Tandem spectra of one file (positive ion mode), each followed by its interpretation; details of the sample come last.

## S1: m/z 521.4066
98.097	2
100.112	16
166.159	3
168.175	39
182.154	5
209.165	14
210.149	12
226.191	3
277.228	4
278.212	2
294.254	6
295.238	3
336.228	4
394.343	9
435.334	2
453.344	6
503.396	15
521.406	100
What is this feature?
C29H53N4O4+; most likely C29H52N4O4 as [M+H]+. No structure assigned. Confidence 0.87. Retention time: 425 s.
Assigned peaks: 98.097 = C6H12N+; 100.112 = C6H14N+; 166.159 = C11H20N+; 168.175 = C11H22N+; 182.154 = C11H20NO+; 209.165 = C12H21N2O+; 210.149 = C12H20NO2+; 226.191 = C12H24N3O+; 277.228 = C17H29N2O+; 278.212 = C17H28NO2+; 294.254 = C17H32N3O+; 295.238 = C17H31N2O2+; 336.228 = C18H30N3O3+; 394.343 = C23H44N3O2+; 435.334 = C24H43N4O3+ loss of C5H10O; 453.344 = C24H45N4O4+ loss of C5H8; 503.396 = C29H51N4O3+ loss of H2O; 521.406 = precursor

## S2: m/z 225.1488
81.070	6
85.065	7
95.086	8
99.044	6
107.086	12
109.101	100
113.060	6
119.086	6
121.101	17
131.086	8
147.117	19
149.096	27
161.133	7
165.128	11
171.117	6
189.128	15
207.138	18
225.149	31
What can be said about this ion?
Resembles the [M+H]+ spectrum of 7-methylidene-10-oxo-4-propan-2-ylundec-5-enoic acid (C=C(C=CC(CCC(=O)O)C(C)C)CCC(C)=O, m/z 253.1798); the precursor differs by -C2H4. 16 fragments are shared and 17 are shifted. That gives C13H20O3 ([M+H]+). Treat the relationship as a lead only. Retention time: 426 s.
Assigned peaks: 81.070 = C6H9+; 85.065 = C5H9O+; 95.086 = C7H11+; 99.044 = C5H7O2+; 107.086 = C8H11+; 109.101 = C8H13+; 113.060 = C6H9O2+; 119.086 = C9H11+; 121.101 = C9H13+; 131.086 = C10H11+ loss of C3H10O3; 147.117 = C11H15+ loss of C2H6O3; 149.096 = C10H13O+ loss of C3H8O2; 161.133 = C12H17+ loss of CH2O2 + H2O; 165.128 = C11H17O+ loss of C2H4O2; 171.117 = C13H15+ loss of 3 H2O; 189.128 = C13H17O+ loss of 2 H2O; 207.138 = C13H19O2+ loss of H2O; 225.149 = precursor

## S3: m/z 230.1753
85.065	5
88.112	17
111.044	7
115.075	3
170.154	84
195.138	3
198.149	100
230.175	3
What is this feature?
C12H24NO3+; most likely C12H23NO3 as [M+H]+. No structure assigned. Confidence 1.00. Retention time: 428 s.
Assigned peaks: 85.065 = C5H9O+; 88.112 = C5H14N+; 111.044 = C6H7O2+; 170.154 = C10H20NO+ loss of C2H4O2; 198.149 = C11H20NO2+ loss of CH4O; 230.175 = precursor

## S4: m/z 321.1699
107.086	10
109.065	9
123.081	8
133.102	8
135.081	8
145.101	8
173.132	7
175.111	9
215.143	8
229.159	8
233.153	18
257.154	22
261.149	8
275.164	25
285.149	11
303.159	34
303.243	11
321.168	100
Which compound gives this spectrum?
Unassigned. Retention time: 437 s.

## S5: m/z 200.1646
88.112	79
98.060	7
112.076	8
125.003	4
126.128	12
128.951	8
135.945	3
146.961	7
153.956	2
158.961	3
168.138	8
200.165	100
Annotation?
The ion is C11H22NO2+. Confidence 0.99. Retention time: 440 s.
Assigned peaks: 88.112 = C5H14N+; 98.060 = C5H8NO+; 112.076 = C6H10NO+ loss of C5H12O; 126.128 = C8H16N+ loss of C3H6O2; 168.138 = C10H18NO+ loss of CH4O; 200.165 = precursor

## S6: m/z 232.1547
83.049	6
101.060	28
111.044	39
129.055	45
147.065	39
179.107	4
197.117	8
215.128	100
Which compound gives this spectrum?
The ion is C11H22NO4+. Confidence 1.00. Retention time: 448 s.
Assigned peaks: 83.049 = C5H7O+; 101.060 = C5H9O2+; 111.044 = C6H7O2+; 129.055 = C6H9O3+; 147.065 = C6H11O4+ loss of C5H11N; 179.107 = C11H15O2+ loss of 2 H2O + NH3; 197.117 = C11H17O3+ loss of H2O + NH3; 215.128 = C11H19O4+ loss of NH3

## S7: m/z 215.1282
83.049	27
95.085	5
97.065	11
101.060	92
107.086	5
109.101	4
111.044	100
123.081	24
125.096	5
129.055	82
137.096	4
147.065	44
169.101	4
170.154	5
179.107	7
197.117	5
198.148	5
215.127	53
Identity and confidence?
The ion is C11H19O4+. Confidence 1.00. Retention time: 449 s.
Assigned peaks: 83.049 = C5H7O+; 95.085 = C7H11+; 97.065 = C6H9O+; 101.060 = C5H9O2+; 107.086 = C8H11+; 109.101 = C8H13+; 111.044 = C6H7O2+; 125.096 = C8H13O+ loss of C3H6O3; 129.055 = C6H9O3+ loss of C5H10O; 137.096 = C9H13O+ loss of C2H6O3; 147.065 = C6H11O4+ loss of C5H8; 179.107 = C11H15O2+ loss of 2 H2O; 197.117 = C11H17O3+ loss of H2O; 215.127 = precursor

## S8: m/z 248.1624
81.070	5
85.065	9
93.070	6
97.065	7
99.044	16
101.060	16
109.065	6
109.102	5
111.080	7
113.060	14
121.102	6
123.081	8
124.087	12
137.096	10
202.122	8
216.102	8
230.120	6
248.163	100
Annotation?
The ion is C13H23NNaO2+. This ion alone may not settle the call. Confidence 0.96. Retention time: 449 s.
Assigned peaks: 81.070 = C6H9+; 85.065 = C5H9O+; 93.070 = C7H9+; 97.065 = C6H9O+; 99.044 = C5H7O2+; 101.060 = C5H9O2+; 109.065 = C7H9O+; 109.102 = C8H13+; 111.080 = C7H11O+; 113.060 = C6H9O2+; 121.102 = C9H13+; 137.096 = C9H13O+; 248.163 = precursor

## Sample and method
Source given for the study: environmental samples
Instrument: Q Exactive
Extract: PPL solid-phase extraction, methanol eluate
Setting: dark incubation experiment
Material: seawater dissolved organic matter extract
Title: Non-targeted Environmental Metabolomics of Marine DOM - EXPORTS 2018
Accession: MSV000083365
